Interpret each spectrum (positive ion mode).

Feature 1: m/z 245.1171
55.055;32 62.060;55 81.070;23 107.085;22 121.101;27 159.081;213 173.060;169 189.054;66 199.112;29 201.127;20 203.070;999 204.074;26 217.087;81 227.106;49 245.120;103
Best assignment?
Composition C15H17O3+; not identified further. Elutes at 3.7 min.
Peaks:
m/z 245.120 precursor
m/z 227.106 C15H15O2+ loss of H2O
m/z 217.087 C13H13O3+ loss of C2H4
m/z 203.070 C12H11O3+ loss of C3H6
m/z 189.054 C11H9O3+ loss of C4H8
m/z 173.060 C11H9O2+ loss of C4H8O
m/z 159.081 C11H11O+ loss of C4H6O2

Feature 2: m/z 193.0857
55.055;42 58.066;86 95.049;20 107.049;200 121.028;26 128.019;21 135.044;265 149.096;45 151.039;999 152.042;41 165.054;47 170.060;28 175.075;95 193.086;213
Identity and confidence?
Composition C11H13O3+; not identified further. Elutes at 3.9 min.
Peaks:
m/z 193.086 precursor
m/z 175.075 C11H11O2+ loss of H2O
m/z 165.054 C9H9O3+ loss of C2H4
m/z 151.039 C8H7O3+ loss of C3H6
m/z 149.096 C10H13O+ loss of CO2
m/z 135.044 C8H7O2+ loss of C3H6O
m/z 107.049 C7H7O+ loss of C4H6O2
m/z 55.055 C4H7+

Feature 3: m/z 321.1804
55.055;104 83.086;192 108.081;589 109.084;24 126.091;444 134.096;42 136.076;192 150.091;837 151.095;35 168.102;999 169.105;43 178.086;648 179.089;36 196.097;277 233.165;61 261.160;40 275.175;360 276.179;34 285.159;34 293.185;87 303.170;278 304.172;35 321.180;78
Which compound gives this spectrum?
Likely formula C17H24N2O4 ([M+H]+, ion C17H25N2O4+). Elutes at 3.7 min.
Peaks:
m/z 321.180 precursor
m/z 303.170 C17H23N2O3+ loss of H2O
m/z 293.185 C16H25N2O3+ loss of CO
m/z 275.175 C16H23N2O2+ loss of CH2O2
m/z 261.160 C15H21N2O2+ loss of C2H4O2
m/z 233.165 C14H21N2O+ loss of C3H4O3
m/z 196.097 C10H14NO3+
m/z 178.086 C10H12NO2+
m/z 168.102 C9H14NO2+
m/z 150.091 C9H12NO+
m/z 136.076 C8H10NO+
m/z 134.096 C9H12N+
m/z 126.091 C7H12NO+
m/z 108.081 C7H10N+
m/z 83.086 C6H11+
m/z 55.055 C4H7+

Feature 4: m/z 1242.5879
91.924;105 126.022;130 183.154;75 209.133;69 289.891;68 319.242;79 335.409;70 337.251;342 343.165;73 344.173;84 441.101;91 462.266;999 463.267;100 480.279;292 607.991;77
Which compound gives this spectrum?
Unassigned. Elutes at 3.9 min.

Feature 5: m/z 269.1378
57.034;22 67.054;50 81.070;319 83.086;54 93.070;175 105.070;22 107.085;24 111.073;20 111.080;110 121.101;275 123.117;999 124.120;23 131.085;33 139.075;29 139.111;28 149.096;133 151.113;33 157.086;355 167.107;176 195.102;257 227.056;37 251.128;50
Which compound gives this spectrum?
Best ion formula, uncertain: C14H21O5+. May be an in-source fragment. Elutes at 3.7 min.
Peaks:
m/z 251.128 C14H19O4+ loss of H2O
m/z 195.102 C11H15O3+ loss of C3H6O2
m/z 167.107 C10H15O2+
m/z 157.086 C8H13O3+
m/z 149.096 C10H13O+
m/z 123.117 C9H15+
m/z 121.101 C9H13+
m/z 111.080 C7H11O+
m/z 93.070 C7H9+
m/z 83.086 C6H11+
m/z 81.070 C6H9+
m/z 67.054 C5H7+

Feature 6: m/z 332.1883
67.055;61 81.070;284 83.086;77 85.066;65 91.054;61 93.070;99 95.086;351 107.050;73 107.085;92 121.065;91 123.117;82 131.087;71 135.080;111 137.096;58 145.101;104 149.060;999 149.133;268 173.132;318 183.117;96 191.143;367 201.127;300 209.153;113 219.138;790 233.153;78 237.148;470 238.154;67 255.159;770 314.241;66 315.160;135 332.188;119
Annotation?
Composition C16H30NO4S+; not identified further. Elutes at 3.9 min.
Peaks:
m/z 332.188 precursor
m/z 255.159 C14H23O4+ loss of C2H7NS
m/z 237.148 C14H21O3+ loss of C2H9NOS
m/z 233.153 C15H21O2+ loss of CH9NO2S
m/z 219.138 C14H19O2+
m/z 209.153 C13H21O2+
m/z 201.127 C14H17O+
m/z 191.143 C13H19O+
m/z 183.117 C14H15+
m/z 173.132 C13H17+
m/z 149.133 C11H17+
m/z 149.060 C9H9O2+
m/z 145.101 C11H13+
m/z 137.096 C9H13O+
m/z 135.080 C9H11O+
m/z 123.117 C9H15+
m/z 121.065 C8H9O+
m/z 107.085 C8H11+
m/z 107.050 C7H7O+
m/z 95.086 C7H11+
m/z 93.070 C7H9+
m/z 91.054 C7H7+
m/z 85.066 C5H9O+
m/z 83.086 C6H11+
m/z 81.070 C6H9+
m/z 67.055 C5H7+

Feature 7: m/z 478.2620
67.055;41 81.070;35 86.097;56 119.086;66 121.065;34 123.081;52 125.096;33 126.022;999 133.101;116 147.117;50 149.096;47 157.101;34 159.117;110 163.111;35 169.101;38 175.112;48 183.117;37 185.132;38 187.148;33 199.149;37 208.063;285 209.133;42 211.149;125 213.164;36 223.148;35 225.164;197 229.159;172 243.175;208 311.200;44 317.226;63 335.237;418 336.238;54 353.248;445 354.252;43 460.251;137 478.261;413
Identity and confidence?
Level 3: related to the [M+H]+ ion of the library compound, CC(CCC(=O)NCCS(=O)(=O)O)C1CCC2C3C=CC4CC(=O)CCC4(C)C3CC(O)C12C, with -H2O (-18.0106 Da). (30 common, 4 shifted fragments) Ion formula C26H40NO5S+. Most simply water lost: an anhydro form, or an in-source dehydration ion of the same compound, position undetermined. The formula is firmer than the structure. Elutes at 3.6 min.
Peaks:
m/z 478.261 precursor
m/z 460.251 C26H38NO4S+ loss of H2O
m/z 353.248 C24H33O2+
m/z 335.237 C24H31O+
m/z 317.226 C24H29+
m/z 243.175 C17H23O+
m/z 229.159 C16H21O+
m/z 225.164 C17H21+
m/z 223.148 C17H19+
m/z 213.164 C16H21+
m/z 211.149 C16H19+
m/z 209.133 C16H17+
m/z 208.063 C7H14NO4S+
m/z 187.148 C14H19+
m/z 185.132 C14H17+
m/z 183.117 C14H15+
m/z 175.112 C12H15O+
m/z 169.101 C13H13+
m/z 159.117 C12H15+
m/z 157.101 C12H13+
m/z 149.096 C10H13O+
m/z 147.117 C11H15+
m/z 133.101 C10H13+
m/z 126.022 C2H8NO3S+
m/z 125.096 C8H13O+
m/z 123.081 C8H11O+
m/z 119.086 C9H11+
m/z 86.097 C5H12N+
m/z 81.070 C6H9+
m/z 67.055 C5H7+

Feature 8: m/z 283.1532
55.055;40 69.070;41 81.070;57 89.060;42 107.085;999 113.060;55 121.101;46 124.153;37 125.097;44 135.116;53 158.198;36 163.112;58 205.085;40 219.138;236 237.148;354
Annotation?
Likely formula C15H22O5 ([M+H]+, ion C15H23O5+). Class: Prenol lipids. Elutes at 3.9 min.
Peaks:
m/z 237.148 C14H21O3+ loss of CH2O2
m/z 219.138 C14H19O2+ loss of CH2O2 + H2O
m/z 205.085 C12H13O3+ loss of C3H10O2
m/z 163.112 C11H15O+
m/z 135.116 C10H15+
m/z 125.097 C8H13O+
m/z 121.101 C9H13+
m/z 113.060 C6H9O2+
m/z 107.085 C8H11+
m/z 89.060 C4H9O2+
m/z 81.070 C6H9+
m/z 69.070 C5H9+
Ranked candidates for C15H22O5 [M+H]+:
artemisinin, CC1CCC2C(C)C(=O)OC3OC4(C)CCC1C32OO4: 44%
CC1CCC2C(C)C(=O)OC3C4CC1C23OOC4(C)O: 17%
CCC12CCC3C(C)CCC4CC(=O)OC(O1)C43OO2: 9%
CC1CCC2C(C)C(=O)OC23C2OOC(C)(CCC13)O2: 8%
CC1CCC2C(C)C(=O)OC3OC(C)C4CC1C32OO4: 4%
none of these: 18%

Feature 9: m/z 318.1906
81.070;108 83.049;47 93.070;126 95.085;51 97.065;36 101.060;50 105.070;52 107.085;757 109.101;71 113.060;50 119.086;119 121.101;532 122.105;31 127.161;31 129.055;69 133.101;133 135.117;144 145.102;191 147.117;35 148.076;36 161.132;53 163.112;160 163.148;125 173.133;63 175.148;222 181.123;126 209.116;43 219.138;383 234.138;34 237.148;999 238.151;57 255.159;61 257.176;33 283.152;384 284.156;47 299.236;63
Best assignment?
Likely formula C15H24O6 ([M+NH4]+, ion C15H28NO6+). Elutes at 3.9 min.
Peaks:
m/z 255.159 C14H23O4+ loss of CH5NO2
m/z 237.148 C14H21O3+ loss of CH7NO3
m/z 219.138 C14H19O2+ loss of CH9NO4
m/z 209.116 C12H17O3+
m/z 181.123 C11H17O2+
m/z 175.148 C13H19+
m/z 173.133 C13H17+
m/z 163.148 C12H19+
m/z 163.112 C11H15O+
m/z 161.132 C12H17+
m/z 145.102 C11H13+
m/z 135.117 C10H15+
m/z 133.101 C10H13+
m/z 129.055 C6H9O3+
m/z 121.101 C9H13+
m/z 119.086 C9H11+
m/z 113.060 C6H9O2+
m/z 109.101 C8H13+
m/z 107.085 C8H11+
m/z 105.070 C8H9+
m/z 101.060 C5H9O2+
m/z 95.085 C7H11+
m/z 93.070 C7H9+
m/z 83.049 C5H7O+
m/z 81.070 C6H9+

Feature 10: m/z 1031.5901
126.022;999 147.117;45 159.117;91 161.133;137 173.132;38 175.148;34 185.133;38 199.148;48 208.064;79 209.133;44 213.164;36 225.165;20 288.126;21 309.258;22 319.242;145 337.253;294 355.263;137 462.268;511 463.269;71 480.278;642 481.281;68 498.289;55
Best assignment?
Composition C52H91N2O14S2+; not identified further. Class: Steroids and steroid derivatives. Elutes at 3.7 min.
Peaks:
m/z 480.278 C26H42NO5S+
m/z 462.268 C26H40NO4S+
m/z 355.263 C24H35O2+
m/z 209.133 C16H17+
m/z 208.064 C7H14NO4S+
m/z 199.148 C15H19+
m/z 161.133 C12H17+
m/z 159.117 C12H15+
m/z 147.117 C11H15+
m/z 126.022 C2H8NO3S+
Ranked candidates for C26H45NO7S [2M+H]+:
taurohyocholic acid, CC(CCC(=O)NCCS(=O)(=O)O)C1CCC2C3C(O)C(O)C4CC(O)CCC4(C)C3CCC12C: 30%
none of these: 70%

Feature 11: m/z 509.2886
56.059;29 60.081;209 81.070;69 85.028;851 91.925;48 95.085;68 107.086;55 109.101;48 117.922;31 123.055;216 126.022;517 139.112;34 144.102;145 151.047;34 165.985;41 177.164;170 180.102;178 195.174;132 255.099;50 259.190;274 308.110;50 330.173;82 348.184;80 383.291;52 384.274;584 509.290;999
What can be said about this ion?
Likely formula C23H44N2O8S ([M+H]+, ion C23H45N2O8S+). Class: Fatty Acyls. Elutes at 3.9 min.
Peaks:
m/z 509.290 precursor
m/z 384.274 C21H38NO5+
m/z 383.291 C21H39N2O4+
m/z 348.184 C16H30NO5S+
m/z 330.173 C16H28NO4S+
m/z 259.190 C14H27O4+
m/z 195.174 C13H23O+
m/z 180.102 C10H14NO2+
m/z 177.164 C13H21+
m/z 144.102 C7H14NO2+
m/z 126.022 C2H8NO3S+
m/z 123.055 C6H7N2O+
m/z 109.101 C8H13+
m/z 107.086 C8H11+
m/z 95.085 C7H11+
m/z 85.028 C4H5O2+
m/z 81.070 C6H9+
m/z 60.081 C3H10N+
Ranked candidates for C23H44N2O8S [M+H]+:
C[N+](C)(C)CC(CC(=O)[O-])OC(=O)CCCCCCCCCCCCC(=O)NCCS(=O)(=O)O (in silico): 22%
none of these: 78%

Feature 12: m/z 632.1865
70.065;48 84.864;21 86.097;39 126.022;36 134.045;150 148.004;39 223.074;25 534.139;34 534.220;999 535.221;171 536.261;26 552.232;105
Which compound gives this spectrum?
Unassigned. Elutes at 3.7 min.

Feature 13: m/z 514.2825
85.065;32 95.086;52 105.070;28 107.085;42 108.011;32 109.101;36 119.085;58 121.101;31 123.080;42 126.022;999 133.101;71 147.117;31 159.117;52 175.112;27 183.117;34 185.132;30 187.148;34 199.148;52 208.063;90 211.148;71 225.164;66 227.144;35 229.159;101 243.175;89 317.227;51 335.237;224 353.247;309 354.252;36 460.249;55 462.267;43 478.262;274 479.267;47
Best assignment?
Likely formula C26H43NO7S ([M+H]+, ion C26H44NO7S+). Class: Steroids and steroid derivatives. Elutes at 3.9 min.
Peaks:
m/z 478.262 C26H40NO5S+ loss of 2 H2O
m/z 353.247 C24H33O2+
m/z 335.237 C24H31O+
m/z 317.227 C24H29+
m/z 243.175 C17H23O+
m/z 229.159 C16H21O+
m/z 225.164 C17H21+
m/z 211.148 C16H19+
m/z 208.063 C7H14NO4S+
m/z 199.148 C15H19+
m/z 159.117 C12H15+
m/z 133.101 C10H13+
m/z 126.022 C2H8NO3S+
m/z 123.080 C8H11O+
m/z 119.085 C9H11+
m/z 107.085 C8H11+
m/z 95.086 C7H11+
Ranked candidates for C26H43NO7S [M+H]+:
7-oxo-taurodeoxycholate, CC(CCC(=O)NCCS(=O)(=O)O)C1CCC2C3C(=O)CC4CC(O)CCC4(C)C3CC(O)C12C: 7%
CC(CCC(=O)NCCS(=O)(=O)O)C1CCC2C3C(=O)C(O)C4CC(O)CCC4(C)C3CCC12C (in silico): 6%
none of these: 87%

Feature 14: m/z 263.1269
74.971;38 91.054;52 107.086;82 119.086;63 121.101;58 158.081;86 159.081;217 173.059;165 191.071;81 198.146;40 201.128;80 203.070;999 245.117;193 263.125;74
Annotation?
Best ion formula, uncertain: C15H19O4+. Elutes at 3.7 min.
Peaks:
m/z 263.125 precursor
m/z 245.117 C15H17O3+ loss of H2O
m/z 203.070 C12H11O3+ loss of C3H8O
m/z 201.128 C14H17O+ loss of CH2O3
m/z 191.071 C11H11O3+ loss of C4H8O
m/z 173.059 C11H9O2+ loss of C4H10O2
m/z 159.081 C11H11O+
m/z 121.101 C9H13+
m/z 119.086 C9H11+
m/z 107.086 C8H11+
m/z 91.054 C7H7+

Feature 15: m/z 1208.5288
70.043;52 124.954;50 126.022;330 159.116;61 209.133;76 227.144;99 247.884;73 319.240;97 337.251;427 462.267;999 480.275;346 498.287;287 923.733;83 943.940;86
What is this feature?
No annotation. Elutes at 4.0 min.

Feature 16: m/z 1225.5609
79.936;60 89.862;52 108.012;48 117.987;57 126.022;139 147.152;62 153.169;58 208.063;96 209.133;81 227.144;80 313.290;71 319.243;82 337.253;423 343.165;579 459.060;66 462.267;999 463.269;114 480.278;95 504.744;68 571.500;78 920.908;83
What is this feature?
No annotation. Elutes at 3.9 min.

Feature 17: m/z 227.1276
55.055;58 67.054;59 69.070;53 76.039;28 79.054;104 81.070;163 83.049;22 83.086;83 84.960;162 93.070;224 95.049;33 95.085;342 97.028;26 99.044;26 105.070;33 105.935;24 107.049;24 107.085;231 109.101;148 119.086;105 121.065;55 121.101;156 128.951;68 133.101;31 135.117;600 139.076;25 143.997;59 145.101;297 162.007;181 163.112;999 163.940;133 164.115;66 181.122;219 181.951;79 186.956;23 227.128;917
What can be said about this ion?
Composition C12H19O4+; not identified further. Elutes at 3.9 min.
Peaks:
m/z 227.128 precursor
m/z 181.122 C11H17O2+ loss of CH2O2
m/z 163.112 C11H15O+ loss of CH2O2 + H2O
m/z 145.101 C11H13+ loss of CH6O4
m/z 135.117 C10H15+ loss of C2H4O4
m/z 121.101 C9H13+
m/z 121.065 C8H9O+
m/z 119.086 C9H11+
m/z 109.101 C8H13+
m/z 107.085 C8H11+
m/z 95.085 C7H11+
m/z 93.070 C7H9+
m/z 83.086 C6H11+
m/z 81.070 C6H9+
m/z 79.054 C6H7+
m/z 69.070 C5H9+
m/z 67.054 C5H7+
m/z 55.055 C4H7+

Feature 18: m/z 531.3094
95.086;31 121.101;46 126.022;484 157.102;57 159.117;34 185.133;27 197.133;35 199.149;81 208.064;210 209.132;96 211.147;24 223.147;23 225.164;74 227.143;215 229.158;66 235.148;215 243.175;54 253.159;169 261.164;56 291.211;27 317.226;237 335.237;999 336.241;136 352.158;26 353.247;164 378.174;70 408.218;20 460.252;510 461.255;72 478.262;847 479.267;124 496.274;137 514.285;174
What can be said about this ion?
Likely formula C26H43NO7S ([M+NH4]+, ion C26H47N2O7S+). Class: Steroids and steroid derivatives. Elutes at 3.7 min.
Peaks:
m/z 514.285 C26H44NO7S+ loss of NH3
m/z 496.274 C26H42NO6S+ loss of H2O + NH3
m/z 478.262 C26H40NO5S+ loss of 2 H2O + NH3
m/z 460.252 C26H38NO4S+ loss of H9NO3
m/z 229.158 C16H21O+
m/z 227.143 C16H19O+
m/z 225.164 C17H21+
m/z 208.064 C7H14NO4S+
m/z 199.149 C15H19+
m/z 157.102 C12H13+
m/z 126.022 C2H8NO3S+
m/z 121.101 C9H13+
Ranked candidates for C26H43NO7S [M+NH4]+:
7-oxo-taurodeoxycholate, CC(CCC(=O)NCCS(=O)(=O)O)C1CCC2C3C(=O)CC4CC(O)CCC4(C)C3CC(O)C12C: 44%
none of these: 56%

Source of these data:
Organism: Mus musculus
MS platform: Q Exactive
Preparation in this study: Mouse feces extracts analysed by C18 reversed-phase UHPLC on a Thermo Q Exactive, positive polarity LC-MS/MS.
This injection: material: feces; medium: high-fat diet
Dataset: SEED - Fpr1
